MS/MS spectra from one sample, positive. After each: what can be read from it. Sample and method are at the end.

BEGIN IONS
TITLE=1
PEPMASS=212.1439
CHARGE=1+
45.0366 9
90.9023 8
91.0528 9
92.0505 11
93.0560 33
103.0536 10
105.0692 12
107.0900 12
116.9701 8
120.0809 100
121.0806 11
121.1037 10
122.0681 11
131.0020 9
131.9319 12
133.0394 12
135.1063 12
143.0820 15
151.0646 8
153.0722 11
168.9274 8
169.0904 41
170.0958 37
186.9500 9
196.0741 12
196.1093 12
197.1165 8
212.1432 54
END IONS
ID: C15H18N+; most likely C15H17N as [M+H]+. No structure assigned. Estimated probability 0.95. Retention time: 432 s.
Assigned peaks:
  m/z 212.1432 precursor
  m/z 170.0958 C12H12N+ (C3H6 lost)
  m/z 120.0809 C8H10N+ (C7H8 lost)
  m/z 105.0692 C8H9+
  m/z 103.0536 C8H7+
  m/z 92.0505 C6H6N+
  m/z 91.0528 C7H7+

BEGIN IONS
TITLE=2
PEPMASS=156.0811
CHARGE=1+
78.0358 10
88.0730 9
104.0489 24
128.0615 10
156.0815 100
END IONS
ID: C11H10N+; most likely C11H9N as [M+H]+. No structure assigned. Estimated probability 0.90. Retention time: 598 s.
Possible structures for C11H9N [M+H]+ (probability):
  4-phenylpyridine, c1ccc(-c2ccncc2)cc1 0.30
  4-phenyl-1H-pyridine, C1=CNC=CC=1c1ccccc1 0.10
  2-Phenylpyridine, c1ccc(-c2ccccn2)cc1 0.08
  none of these 0.52
Assigned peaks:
  m/z 156.0815 precursor
  m/z 104.0489 C7H6N+ (C4H4 lost)

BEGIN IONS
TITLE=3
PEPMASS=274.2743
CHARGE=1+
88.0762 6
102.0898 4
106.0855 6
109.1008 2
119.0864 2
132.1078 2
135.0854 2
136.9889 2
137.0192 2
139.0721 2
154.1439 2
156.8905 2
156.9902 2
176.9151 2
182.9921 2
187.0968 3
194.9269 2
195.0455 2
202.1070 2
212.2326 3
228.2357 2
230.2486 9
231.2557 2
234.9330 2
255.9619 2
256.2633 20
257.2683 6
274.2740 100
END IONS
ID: Composition C16H36NO2+; not identified further. Estimated probability 0.96. Retention time: 318 s.
Possible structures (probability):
  Palmitic acid, CCCCCCCCCCCCCCCC(=O)O as [M+NH4]+ 0.24
  Lauryldiethanolamine, CCCCCCCCCCCCN(CCO)CCO as [M+H]+ 0.14
  none of these 0.62
Assigned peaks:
  m/z 274.2740 precursor
  m/z 256.2633 C16H34NO+ (H2O lost)
  m/z 230.2486 C14H32NO+ (C2H4O lost)
  m/z 109.1008 C8H13+
  m/z 106.0855 C4H12NO2+
  m/z 88.0762 C4H10NO+

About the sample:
MS platform: maXis
Sample: run type: blank; method: RPLC positive mode, maXis impact HD
Title: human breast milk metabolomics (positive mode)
Keywords: breast milk, prenatal, drugs
